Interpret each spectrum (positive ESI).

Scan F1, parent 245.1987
  114.952: 2
  119.085: 5 C9H11+
  121.099: 2 C9H13+
  133.100: 4 C10H13+
  145.100: 5 C11H13+
  147.114: 5
  160.122: 4
  161.132: 7 C12H17+ (*c1c(C)cc(C(C)(C)C)cc1C)
  175.147: 9 C13H19+ (*Cc1c(C)cc(C(C)(C)C)cc1C)
  176.151: 2
  188.128: 2
  189.138: 27 C12H17N2+ (*c1cc(C)c(CC2=NCCN2)c(C)c1)
  190.139: 3
  215.154: 3 C14H19N2+
  229.168: 13 C15H21N2+
  230.175: 7
  245.201: 100 precursor
What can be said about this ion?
C16H24N2, seen as [M+H]+; assigned to Xylometazoline, Cc1cc(C(C)(C)C)cc(C)c1CC1=NCCN1. Likely class: Benzene and substituted derivatives. Confidence 1.00. It comes off at 306 s.
Ranked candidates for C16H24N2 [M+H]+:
  Xylometazoline, Cc1cc(C(C)(C)C)cc(C)c1CC1=NCCN1 100%
  something else 0%

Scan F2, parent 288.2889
  102.090: 11 C5H12NO+
  103.096: 3
  118.086: 6 C5H12NO2+
  120.100: 18 C5H14NO2+
  212.237: 3 C14H30N+
  214.252: 6 C14H32N+
  241.231: 4
  244.262: 11 C15H34NO+
  245.262: 4
  288.289: 100 precursor
Annotation?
Likely formula C17H38NO2 ([M]+, ion C17H38NO2+). Confidence 0.93. It comes off at 379 s.
Ranked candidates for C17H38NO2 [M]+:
  dodecyl-bis(2-hydroxyethyl)-methylazanium, CCCCCCCCCCCC[N+](C)(CCO)CCO 24%
  2,3-dihydroxypropyl-dodecyl-dimethylazanium, CCCCCCCCCCCC[N+](C)(C)CC(O)CO 16%
  something else 60%

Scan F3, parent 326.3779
  184.206: 3 C12H26N+
  185.208: 1
  186.221: 26 C12H28N+
  187.224: 3
  326.377: 100 precursor
Best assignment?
Didecyl-dimethylammonium, CCCCCCCCCC[N+](C)(C)CCCCCCCCCC or a close isomer (C22H48N, [M]+). Confidence 0.96. It comes off at 528 s.
Ranked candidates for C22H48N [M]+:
  Didecyl-dimethylammonium, CCCCCCCCCC[N+](C)(C)CCCCCCCCCC 96%
  something else 4%

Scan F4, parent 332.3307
  91.053: 19 C7H7+
  240.268: 100 C16H34N+
  241.270: 20
  242.278: 4
  332.330: 88 precursor
Which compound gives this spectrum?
Benzyl-dimethyl-tetradecylammonium, CCCCCCCCCCCCCC[N+](C)(C)Cc1ccccc1 or a close isomer (C23H42N, [M]+). Likely class: Benzene and substituted derivatives. Confidence 0.97. It comes off at 502 s.
Ranked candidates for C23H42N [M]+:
  Benzyl-dimethyl-tetradecylammonium, CCCCCCCCCCCCCC[N+](C)(C)Cc1ccccc1 97%
  something else 3%

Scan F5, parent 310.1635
  119.047: 10 C8H7O+
  147.043: 11 C9H7O2+ coumaroyl acylium
  175.038: 32
  176.042: 8
  207.065: 39 C11H11O4+ (*C(=O)C=Cc1cc(OC)c(O)c(OC)c1)
  208.039: 8
  208.069: 6
  236.068: 5
  251.090: 100 C13H15O5+ (*CCOC(=O)C=Cc1cc(OC)c(O)c(OC)c1)
  252.092: 18
Identity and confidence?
[M]+, C16H24NO5, COc1cc(C=CC(=O)OCC[N+](C)(C)C)cc(OC)c1O, Sinapine [level 2]. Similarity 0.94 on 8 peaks. It comes off at 199 s.

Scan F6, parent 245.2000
  101.947: 4
  114.954: 7
  116.955: 3
  119.084: 4 C9H11+
  133.101: 6 C10H13+
  161.131: 9 C12H17+ (*c1c(C)cc(C(C)(C)C)cc1C)
  175.148: 10 C13H19+ (*Cc1c(C)cc(C(C)(C)C)cc1C)
  189.138: 26 C12H17N2+ (*c1cc(C)c(CC2=NCCN2)c(C)c1)
  190.143: 6
  229.168: 17 C15H21N2+
  230.174: 10
  245.200: 100 precursor
What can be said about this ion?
C16H24N2, seen as [M+H]+; assigned to Xylometazoline, Cc1cc(C(C)(C)C)cc(C)c1CC1=NCCN1. Confidence 0.97. It comes off at 308 s.
Ranked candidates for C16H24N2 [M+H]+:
  Xylometazoline, Cc1cc(C(C)(C)C)cc(C)c1CC1=NCCN1 97%
  something else 3%

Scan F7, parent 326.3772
  184.205: 2 C12H26N+
  186.220: 19 C12H28N+
  187.222: 3
  326.378: 100 precursor
What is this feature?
Didecyl-dimethylammonium, CCCCCCCCCC[N+](C)(C)CCCCCCCCCC or a close isomer (C22H48N, [M]+). Likely class: Organonitrogen compounds. Confidence 0.96. It comes off at 525 s.
Ranked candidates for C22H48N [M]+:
  Didecyl-dimethylammonium, CCCCCCCCCC[N+](C)(C)CCCCCCCCCC 96%
  something else 4%

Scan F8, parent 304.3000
  91.054: 27 C7H7+
  212.236: 100 C14H30N+
  213.240: 10
  304.300: 83 precursor
Annotation?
Benzododecinium, CCCCCCCCCCCC[N+](C)(C)Cc1ccccc1 or a close isomer (C21H38N, [M]+). Confidence 0.97. It comes off at 460 s.
Ranked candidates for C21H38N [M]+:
  Benzododecinium, CCCCCCCCCCCC[N+](C)(C)Cc1ccccc1 97%
  something else 3%

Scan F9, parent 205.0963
  91.052: 6 C7H7+
  103.054: 5
  115.053: 38 C9H7+
  117.057: 20
  118.065: 98 C8H8N+ (*c1c[nH]c2ccccc12)
  119.068: 14
  128.051: 7
  130.064: 19 C9H8N+ indolylmethyl (quinolinium)
  132.079: 27 C9H10N+ (*Cc1c[nH]c2ccccc12)
  142.064: 30 C10H8N+
  143.071: 60
  144.044: 5
  144.079: 31 C10H10N+
  146.059: 100 C9H8NO+
  147.060: 10
  159.090: 13
  170.059: 22 C11H8NO+
  188.070: 14 C11H10NO2+
  189.071: 6
Identity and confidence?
Neutral formula C11H12N2O2 ([M+H]+); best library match Tryptophan, SMILES NC(Cc1c[nH]c2ccccc12)C(=O)O. A positional isomer or stereoisomer could give the same spectrum. Compound class: Indoles and derivatives. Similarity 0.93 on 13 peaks. It comes off at 129 s.

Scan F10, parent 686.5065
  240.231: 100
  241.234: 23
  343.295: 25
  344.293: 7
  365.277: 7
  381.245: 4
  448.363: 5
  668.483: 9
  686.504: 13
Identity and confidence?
Unassigned. It comes off at 369 s.

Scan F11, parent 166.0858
  91.053: 6 C7H7+ benzyl/tropylium
  102.047: 3
  103.054: 100 C8H7+
  104.058: 6
  119.074: 4
  120.080: 97 C8H10N+ phenylalanine immonium
  121.083: 13
Best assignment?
C9H11NO2, seen as [M+H]+; assigned to Phenylalanine, NC(Cc1ccccc1)C(=O)O. Likely class: Carboxylic acids and derivatives. Confidence 0.92. It comes off at 48 s.
Ranked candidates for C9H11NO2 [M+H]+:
  Phenylalanine, NC(Cc1ccccc1)C(=O)O 92%
  something else 8%

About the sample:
Study organism: Homo sapiens
Instrument: maXis
Sample: health: no asthma; material: child mattress dust
Title: Mattress Dust
Tags: asthma
